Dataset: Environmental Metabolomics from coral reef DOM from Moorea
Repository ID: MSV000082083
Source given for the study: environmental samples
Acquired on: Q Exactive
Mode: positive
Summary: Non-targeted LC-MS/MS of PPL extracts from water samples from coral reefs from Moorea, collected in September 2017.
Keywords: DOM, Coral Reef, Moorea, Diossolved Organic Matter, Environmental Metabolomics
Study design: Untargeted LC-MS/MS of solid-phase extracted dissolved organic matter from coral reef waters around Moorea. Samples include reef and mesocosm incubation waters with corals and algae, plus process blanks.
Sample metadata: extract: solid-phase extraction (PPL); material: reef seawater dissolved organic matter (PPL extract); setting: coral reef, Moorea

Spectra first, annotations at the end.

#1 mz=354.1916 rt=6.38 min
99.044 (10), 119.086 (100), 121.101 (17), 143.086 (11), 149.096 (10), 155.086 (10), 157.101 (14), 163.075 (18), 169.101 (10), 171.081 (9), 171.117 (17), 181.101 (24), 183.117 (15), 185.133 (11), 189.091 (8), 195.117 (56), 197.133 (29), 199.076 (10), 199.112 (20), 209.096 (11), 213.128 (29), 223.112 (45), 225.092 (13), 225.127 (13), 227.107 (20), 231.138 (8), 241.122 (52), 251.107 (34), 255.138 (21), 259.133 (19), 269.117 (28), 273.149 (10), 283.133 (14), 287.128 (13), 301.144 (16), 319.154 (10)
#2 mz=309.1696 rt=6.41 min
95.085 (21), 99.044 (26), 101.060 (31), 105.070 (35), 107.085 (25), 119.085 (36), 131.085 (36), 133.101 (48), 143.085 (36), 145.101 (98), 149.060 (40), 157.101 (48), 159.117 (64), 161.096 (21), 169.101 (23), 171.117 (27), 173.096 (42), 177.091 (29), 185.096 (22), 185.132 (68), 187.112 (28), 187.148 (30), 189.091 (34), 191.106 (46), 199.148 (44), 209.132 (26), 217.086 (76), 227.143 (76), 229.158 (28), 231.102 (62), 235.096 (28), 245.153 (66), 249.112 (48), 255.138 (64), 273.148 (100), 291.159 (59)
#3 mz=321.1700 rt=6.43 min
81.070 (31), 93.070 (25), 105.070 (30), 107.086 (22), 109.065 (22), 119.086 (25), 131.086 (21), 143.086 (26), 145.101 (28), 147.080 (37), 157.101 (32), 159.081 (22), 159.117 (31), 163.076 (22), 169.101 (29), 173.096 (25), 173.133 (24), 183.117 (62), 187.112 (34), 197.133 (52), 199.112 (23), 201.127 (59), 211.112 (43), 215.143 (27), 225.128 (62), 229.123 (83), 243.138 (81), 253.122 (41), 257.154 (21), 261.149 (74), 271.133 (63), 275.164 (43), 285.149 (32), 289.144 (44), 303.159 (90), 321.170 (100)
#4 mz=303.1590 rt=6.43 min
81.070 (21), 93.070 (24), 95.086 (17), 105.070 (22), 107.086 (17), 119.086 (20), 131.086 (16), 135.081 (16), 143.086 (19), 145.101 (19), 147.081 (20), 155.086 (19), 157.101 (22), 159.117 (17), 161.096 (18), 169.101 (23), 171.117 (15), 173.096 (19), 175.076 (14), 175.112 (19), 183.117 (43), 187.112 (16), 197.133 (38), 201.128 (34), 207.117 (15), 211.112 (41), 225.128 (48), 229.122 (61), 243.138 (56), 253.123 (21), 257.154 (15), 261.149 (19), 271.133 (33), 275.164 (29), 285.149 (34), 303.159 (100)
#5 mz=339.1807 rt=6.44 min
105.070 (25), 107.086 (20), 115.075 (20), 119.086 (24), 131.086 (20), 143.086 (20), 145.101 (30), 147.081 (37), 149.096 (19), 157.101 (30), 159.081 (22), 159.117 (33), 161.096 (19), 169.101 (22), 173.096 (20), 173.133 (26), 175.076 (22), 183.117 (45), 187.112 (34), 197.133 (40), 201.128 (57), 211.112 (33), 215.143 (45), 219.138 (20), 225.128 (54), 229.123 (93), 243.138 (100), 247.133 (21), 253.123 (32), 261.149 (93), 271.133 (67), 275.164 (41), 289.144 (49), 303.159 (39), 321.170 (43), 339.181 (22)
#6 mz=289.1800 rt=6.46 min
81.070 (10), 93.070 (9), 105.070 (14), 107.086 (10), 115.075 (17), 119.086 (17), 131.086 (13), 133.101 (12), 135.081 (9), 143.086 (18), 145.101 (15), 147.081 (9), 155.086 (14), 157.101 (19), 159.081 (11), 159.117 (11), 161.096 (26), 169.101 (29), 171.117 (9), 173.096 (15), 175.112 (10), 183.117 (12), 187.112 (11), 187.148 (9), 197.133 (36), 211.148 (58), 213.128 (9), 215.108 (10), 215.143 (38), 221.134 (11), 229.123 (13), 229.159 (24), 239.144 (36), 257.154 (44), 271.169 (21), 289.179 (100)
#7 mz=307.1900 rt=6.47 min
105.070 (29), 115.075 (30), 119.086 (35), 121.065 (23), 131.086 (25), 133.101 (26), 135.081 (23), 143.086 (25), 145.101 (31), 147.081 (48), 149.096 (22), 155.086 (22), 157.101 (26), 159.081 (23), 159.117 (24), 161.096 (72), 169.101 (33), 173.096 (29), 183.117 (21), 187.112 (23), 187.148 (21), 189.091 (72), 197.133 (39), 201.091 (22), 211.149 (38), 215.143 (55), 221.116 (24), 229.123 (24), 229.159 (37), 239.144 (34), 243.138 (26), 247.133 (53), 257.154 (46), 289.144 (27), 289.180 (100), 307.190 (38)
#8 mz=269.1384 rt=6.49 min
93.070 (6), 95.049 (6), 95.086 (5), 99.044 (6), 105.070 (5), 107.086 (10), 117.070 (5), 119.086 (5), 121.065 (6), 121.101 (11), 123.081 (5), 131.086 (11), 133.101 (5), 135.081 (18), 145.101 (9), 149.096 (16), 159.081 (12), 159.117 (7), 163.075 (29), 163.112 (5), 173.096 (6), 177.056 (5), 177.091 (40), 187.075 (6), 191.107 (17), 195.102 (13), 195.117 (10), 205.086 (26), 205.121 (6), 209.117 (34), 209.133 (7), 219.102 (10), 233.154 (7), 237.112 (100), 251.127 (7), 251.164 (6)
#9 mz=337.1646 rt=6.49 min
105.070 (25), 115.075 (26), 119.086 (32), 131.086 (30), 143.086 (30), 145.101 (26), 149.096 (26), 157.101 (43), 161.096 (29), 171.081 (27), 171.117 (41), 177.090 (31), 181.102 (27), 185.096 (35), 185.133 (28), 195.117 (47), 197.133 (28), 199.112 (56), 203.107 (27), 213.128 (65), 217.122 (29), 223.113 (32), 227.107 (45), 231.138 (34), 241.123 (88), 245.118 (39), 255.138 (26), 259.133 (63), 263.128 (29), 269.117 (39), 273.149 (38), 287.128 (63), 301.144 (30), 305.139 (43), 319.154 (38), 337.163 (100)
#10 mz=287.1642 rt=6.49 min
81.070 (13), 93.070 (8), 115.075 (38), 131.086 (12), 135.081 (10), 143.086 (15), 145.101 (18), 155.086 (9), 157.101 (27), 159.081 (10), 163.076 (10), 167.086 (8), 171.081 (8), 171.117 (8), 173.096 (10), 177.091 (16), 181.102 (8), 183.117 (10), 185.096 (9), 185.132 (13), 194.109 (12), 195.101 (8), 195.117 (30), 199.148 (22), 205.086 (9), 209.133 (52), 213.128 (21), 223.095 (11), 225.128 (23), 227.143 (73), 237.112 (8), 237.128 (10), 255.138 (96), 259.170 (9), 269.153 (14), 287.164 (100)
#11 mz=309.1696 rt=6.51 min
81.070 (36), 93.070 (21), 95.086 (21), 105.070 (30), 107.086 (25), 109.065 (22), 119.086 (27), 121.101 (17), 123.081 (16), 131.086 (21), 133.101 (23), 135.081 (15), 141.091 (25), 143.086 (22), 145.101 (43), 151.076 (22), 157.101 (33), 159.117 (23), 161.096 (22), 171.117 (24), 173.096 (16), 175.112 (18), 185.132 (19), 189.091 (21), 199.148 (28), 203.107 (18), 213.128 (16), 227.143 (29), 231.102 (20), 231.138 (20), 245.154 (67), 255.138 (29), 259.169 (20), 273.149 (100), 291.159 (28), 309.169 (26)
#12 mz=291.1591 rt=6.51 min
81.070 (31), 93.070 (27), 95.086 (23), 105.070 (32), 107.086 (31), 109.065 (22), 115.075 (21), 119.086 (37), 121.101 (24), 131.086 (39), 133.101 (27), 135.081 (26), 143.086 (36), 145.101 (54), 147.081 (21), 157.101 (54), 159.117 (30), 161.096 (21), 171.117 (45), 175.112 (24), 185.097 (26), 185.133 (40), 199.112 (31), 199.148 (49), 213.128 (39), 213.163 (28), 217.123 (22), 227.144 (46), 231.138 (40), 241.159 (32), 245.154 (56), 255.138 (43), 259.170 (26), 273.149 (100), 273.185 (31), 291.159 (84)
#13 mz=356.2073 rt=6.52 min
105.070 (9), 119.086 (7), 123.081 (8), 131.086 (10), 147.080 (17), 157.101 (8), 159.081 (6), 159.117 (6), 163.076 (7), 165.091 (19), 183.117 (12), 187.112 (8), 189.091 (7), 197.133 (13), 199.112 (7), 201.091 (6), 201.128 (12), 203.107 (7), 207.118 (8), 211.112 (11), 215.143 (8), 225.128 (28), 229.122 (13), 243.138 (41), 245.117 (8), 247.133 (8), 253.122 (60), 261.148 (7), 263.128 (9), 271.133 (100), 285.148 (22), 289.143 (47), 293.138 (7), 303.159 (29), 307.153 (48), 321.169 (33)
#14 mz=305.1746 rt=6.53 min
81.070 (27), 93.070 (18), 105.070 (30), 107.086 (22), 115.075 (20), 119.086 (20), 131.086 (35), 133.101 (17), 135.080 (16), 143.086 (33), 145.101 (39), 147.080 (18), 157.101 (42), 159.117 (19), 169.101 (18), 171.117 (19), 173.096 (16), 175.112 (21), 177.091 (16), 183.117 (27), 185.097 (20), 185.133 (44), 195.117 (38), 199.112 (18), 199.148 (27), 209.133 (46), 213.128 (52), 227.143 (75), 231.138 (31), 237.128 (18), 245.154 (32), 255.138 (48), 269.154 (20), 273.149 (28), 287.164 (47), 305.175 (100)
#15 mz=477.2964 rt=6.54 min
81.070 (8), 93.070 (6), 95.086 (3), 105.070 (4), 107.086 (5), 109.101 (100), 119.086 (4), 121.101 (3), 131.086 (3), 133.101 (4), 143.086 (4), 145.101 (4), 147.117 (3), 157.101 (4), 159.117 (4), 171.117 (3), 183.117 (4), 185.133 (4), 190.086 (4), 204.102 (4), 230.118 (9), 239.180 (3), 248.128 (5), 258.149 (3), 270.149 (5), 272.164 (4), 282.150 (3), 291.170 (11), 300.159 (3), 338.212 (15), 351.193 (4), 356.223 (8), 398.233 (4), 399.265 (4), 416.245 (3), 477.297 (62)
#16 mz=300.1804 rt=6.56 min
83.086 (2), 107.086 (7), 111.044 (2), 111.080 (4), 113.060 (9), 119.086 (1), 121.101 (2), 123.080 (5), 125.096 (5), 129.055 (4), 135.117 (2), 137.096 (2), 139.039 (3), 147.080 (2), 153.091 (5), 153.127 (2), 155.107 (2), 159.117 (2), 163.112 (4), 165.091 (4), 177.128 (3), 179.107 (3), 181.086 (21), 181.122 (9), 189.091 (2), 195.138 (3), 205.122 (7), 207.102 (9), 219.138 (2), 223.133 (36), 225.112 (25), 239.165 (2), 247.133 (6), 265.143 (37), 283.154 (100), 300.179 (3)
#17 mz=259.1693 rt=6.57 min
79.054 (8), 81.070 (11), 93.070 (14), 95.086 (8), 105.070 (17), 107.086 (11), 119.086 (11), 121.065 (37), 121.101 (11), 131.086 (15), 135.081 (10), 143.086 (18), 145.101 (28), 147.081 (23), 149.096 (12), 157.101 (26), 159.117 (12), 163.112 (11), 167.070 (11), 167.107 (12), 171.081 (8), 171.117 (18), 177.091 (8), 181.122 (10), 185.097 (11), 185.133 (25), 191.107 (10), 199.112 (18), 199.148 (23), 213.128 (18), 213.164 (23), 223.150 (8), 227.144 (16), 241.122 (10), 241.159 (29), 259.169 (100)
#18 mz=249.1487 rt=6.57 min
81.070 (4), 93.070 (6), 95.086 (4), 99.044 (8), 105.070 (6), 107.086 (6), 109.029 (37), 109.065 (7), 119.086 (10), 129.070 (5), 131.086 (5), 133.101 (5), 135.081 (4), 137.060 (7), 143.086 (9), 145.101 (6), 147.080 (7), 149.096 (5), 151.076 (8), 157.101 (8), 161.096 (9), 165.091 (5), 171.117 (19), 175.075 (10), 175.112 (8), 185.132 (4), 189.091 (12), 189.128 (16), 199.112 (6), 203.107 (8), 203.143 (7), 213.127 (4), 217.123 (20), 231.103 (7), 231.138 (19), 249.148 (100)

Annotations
1 (354.1916): C18H28NO6+; most likely C18H24O6 as [M+NH4]+. No structure assigned.
2 (309.1696): Ion formula C17H25O5+; adduct and structure open.
3 (321.1700): Ion formula C18H25O5+; adduct and structure open.
4 (303.1590): Peaks explained: 243.138 C16H19O2+, 229.122 C15H17O2+, 225.128 C16H17O+, 183.117 C14H15+. Ion formula C18H23O4+; adduct and structure open. Estimated probability 0.91.
5 (339.1807): Ion formula C18H27O6+; adduct and structure open.
6 (289.1800): Ion formula C18H25O3+; adduct and structure open.
7 (307.1900): Ion formula C18H27O4+; adduct and structure open. This ion alone may not settle the call.
8 (269.1384): Assigned ions: 237.112 C13H17O4+, 209.117 C12H17O3+, 177.091 C11H13O2+. C14H21O5+; most likely C14H20O5 as [M+H]+. No structure assigned. Estimated probability 0.95.
9 (337.1646): Fragment formulas: 287.128 C17H19O4+, 259.133 C16H19O3+, 241.123 C16H17O2+, 213.128 C15H17O+. C18H25O6+; most likely C18H24O6 as [M+H]+. No structure assigned. Estimated probability 0.95.
10 (287.1642): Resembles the [M+H-2H2O]+ spectrum of a known compound (COC(=O)C1=CC(O)C23OOC1CC2(C)CCC3C(C)C, m/z 261.1485); the precursor differs by +C2H2. Ion formula C18H23O3+. The link is tentative. May be an in-source fragment of 14.
11 (309.1696): Fragments: 273.149 C17H21O3+, 245.154 C16H21O2+. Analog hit: Verrucarol | CC1=CC2OC3CC(O)C(C)(C2(CO)CC1)C31CO1 | [M+H]+ | delta +42.0106 | +C2H2O. That gives C17H24O5 ([M+H]+). Treat the relationship as a lead only.
12 (291.1591): Ion formula C17H23O4+; adduct and structure open.
13 (356.2073): Fragment formulas: 321.169 C18H25O5+, 307.153 C17H23O5+, 289.143 C17H21O4+, 271.133 C17H19O3+, 253.122 C17H17O2+, 243.138 C16H19O2+. Ion formula C18H30NO6+; adduct and structure open. Estimated probability 1.00.
14 (305.1746): Ion formula C18H25O4+; adduct and structure open.
15 (477.2964): Main product ions: 291.170 C16H23N2O3+, 109.101 C8H13+. C26H41N2O6+; most likely C26H40N2O6 as [M+H]+. No structure assigned. Estimated probability 0.81.
16 (300.1804): Assigned ions: 283.154 C15H23O5+, 265.143 C15H21O4+, 225.112 C12H17O4+, 223.133 C13H19O3+, 181.122 C11H17O2+, 181.086 C10H13O3+. C15H26NO5+; most likely C15H22O5 as [M+NH4]+. No structure assigned. Estimated probability 0.99.
17 (259.1693): Fragments: 241.159 C17H21O+, 213.164 C16H21+, 185.133 C14H17+, 157.101 C12H13+, 147.081 C10H11O+, 121.065 C8H9O+. Ion formula C17H23O2+; adduct and structure open. Estimated probability 1.00.
18 (249.1487): C15H21O3+; most likely C15H20O3 as [M+H]+. No structure assigned.
